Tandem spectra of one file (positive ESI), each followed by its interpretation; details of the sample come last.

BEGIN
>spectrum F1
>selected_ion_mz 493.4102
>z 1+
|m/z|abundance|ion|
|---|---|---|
|89.0595|22||
|97.1018|4|C7H13+|
|133.0864|60||
|155.1796|5|C11H23+|
|177.1135|53||
|195.1234|8|C8H19O5+|
|211.2408|11|C15H31+|
|221.1385|11||
|239.1495|6|C10H23O6+|
|255.2683|4|C17H35O+|
|283.1752|70|C12H27O7+|
|283.2654|11||
|284.1822|18||
|299.2954|23|C19H39O2+|
|343.3224|16|C21H43O3+|
|477.3803|5|C26H53O7+ (CH4 lost)|
|491.3406|6||
|493.4089|100|C27H57O7+ (precursor)|
END
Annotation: Ion C27H57O7+, likely [M+H]+ of C27H56O7; structure open. Likely class: Organooxygen compounds. RT 7.7 min.
Chance of each structure for C27H56O7 [M+H]+: CCCCCCCCCCCCCCCOCCOCCOCCOCCOCCOCCO 45% | CC(C)CCCC(C)CCCC(C)CCOCCOCCOCCOCCOCCOCCO 4% | not listed 51%

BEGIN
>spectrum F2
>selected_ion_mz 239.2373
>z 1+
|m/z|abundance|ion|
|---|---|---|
|81.0705|10|C6H9+|
|83.0848|31|C6H11+|
|85.1005|27|C6H13+|
|95.0848|100|C7H11+|
|96.0873|5||
|97.1011|6|C7H13+|
|99.1108|5||
|109.1004|64|C8H13+|
|121.0972|7||
|123.1172|39|C9H15+|
|125.1334|21|C9H17+|
|137.1314|16|C10H17+|
|141.1634|5|C10H21+ (C6H10O lost)|
|151.1491|12|C11H19+ (C5H12O lost)|
|155.1815|7||
|205.1985|5||
|209.1907|8|C14H25O+ (C2H6 lost)|
|239.2380|68|C16H31O+ (precursor)|
END
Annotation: Composition C16H31O+; not identified further. RT 7.7 min.

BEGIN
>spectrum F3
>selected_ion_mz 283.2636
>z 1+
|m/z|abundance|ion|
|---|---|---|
|97.0649|10|C6H9O+|
|97.1012|11|C7H13+|
|129.0905|13|C7H13O2+|
|139.1129|16||
|153.1285|10||
|157.1223|16|C9H17O2+|
|163.1471|12||
|167.1406|12||
|171.1353|15||
|177.1647|11||
|181.1591|11|C12H21O+|
|185.1548|13|C11H21O2+ (C7H14 lost)|
|195.1745|12|C13H23O+ (C5H12O lost)|
|199.1697|12|C12H23O2+ (C6H12 lost)|
|247.2434|54|C18H31+ (2 H2O lost)|
|265.2536|100|C18H33O+ (H2O lost)|
|266.2575|17||
|283.2639|48|C18H35O2+ (precursor)|
END
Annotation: Composition C18H35O2+; not identified further. RT 7.8 min.

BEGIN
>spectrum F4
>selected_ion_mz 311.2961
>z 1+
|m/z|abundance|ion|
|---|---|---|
|107.0849|10|C8H11+|
|121.1027|18||
|123.1173|6|C9H15+|
|125.0964|5|C8H13O+|
|126.1354|6||
|129.0925|7||
|135.1189|14||
|149.1327|8|C11H17+|
|157.1217|7|C9H17O2+|
|165.1632|9|C12H21+|
|177.1680|6||
|185.1579|7||
|213.1886|6||
|247.2421|64|C18H31+ (C2H8O2 lost)|
|248.2462|9||
|265.2513|70|C18H33O+ (C2H6O lost)|
|266.2624|10||
|311.2968|100|C20H39O2+ (precursor)|
END
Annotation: Ion C20H39O2+, likely [M+H]+ of C20H38O2; structure open. RT 8.9 min.

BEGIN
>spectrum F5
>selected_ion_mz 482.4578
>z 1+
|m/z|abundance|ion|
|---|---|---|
|87.0422|7||
|97.0675|3||
|97.1038|4||
|124.0848|5||
|153.1607|3||
|183.1332|4||
|191.1420|4|C13H19O+|
|203.1308|3||
|226.2167|100|C14H28NO+|
|227.2212|22||
|244.2262|70|C14H30NO2+|
|245.2293|19||
|246.2281|5||
|254.2486|13|C16H32NO+|
|271.2431|3||
|272.2583|4|C16H34NO2+|
|282.2820|7||
|482.4559|6|C30H60NO3+ (precursor)|
END
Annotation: Ion C30H60NO3+, likely [M+H]+ of C30H59NO3; structure open. RT 9.7 min.
Chance of each structure for C30H59NO3 [M+H]+: CCCCCCCCCCCCCCCC(=O)OCCNC(=O)CCCCCCCCCCC (in silico) 16% | not listed 84%

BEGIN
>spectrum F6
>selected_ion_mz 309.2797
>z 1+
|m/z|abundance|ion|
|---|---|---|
|97.0625|35||
|97.1018|42|C7H13+|
|111.0794|17|C7H11O+|
|111.1161|52|C8H15+|
|153.1686|23||
|165.1266|18|C11H17O+|
|167.1432|19|C11H19O+|
|179.1801|17|C13H23+|
|181.1604|24||
|189.1632|28||
|195.1754|22|C13H23O+|
|211.1663|31||
|221.1880|18|C15H25O+ (C5H12O lost)|
|273.2485|28||
|274.2571|18||
|291.2692|100|C20H35O+ (H2O lost)|
|292.2753|42||
|309.2797|24|C20H37O2+ (precursor)|
END
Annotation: Composition C20H37O2+; not identified further. RT 7.9 min.

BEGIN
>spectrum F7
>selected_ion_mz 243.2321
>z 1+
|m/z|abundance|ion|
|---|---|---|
|97.1009|1|C7H13+|
|101.0581|1||
|103.0761|4|C5H11O2+|
|109.0980|1||
|115.0756|1|C6H11O2+|
|117.0918|2|C6H13O2+|
|123.1229|1||
|131.1043|1||
|191.1790|1|C14H23+ (CH8O2 lost)|
|209.2045|1||
|215.1998|5|C13H27O2+ (C2H4 lost)|
|216.2038|2||
|233.2130|1||
|243.2319|100|C15H31O2+ (precursor)|
END
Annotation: Ion C15H31O2+, likely [M+H]+ of C15H30O2; structure open. RT 8.0 min.
Chance of each structure for C15H30O2 [M+H]+: Ethyl tridecanoate, CCCCCCCCCCCCC(=O)OCC 36% | Methyl tetradecanoate, CCCCCCCCCCCCCC(=O)OC 17% | not listed 47%

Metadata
Organism or sample type: Homo sapiens
Instrument: maXis
Preparation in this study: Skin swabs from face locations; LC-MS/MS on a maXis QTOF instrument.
Material: facial skin swab
Time: day 1, 4 hours after first use
Treatment: Colgate facial cleanser
Project: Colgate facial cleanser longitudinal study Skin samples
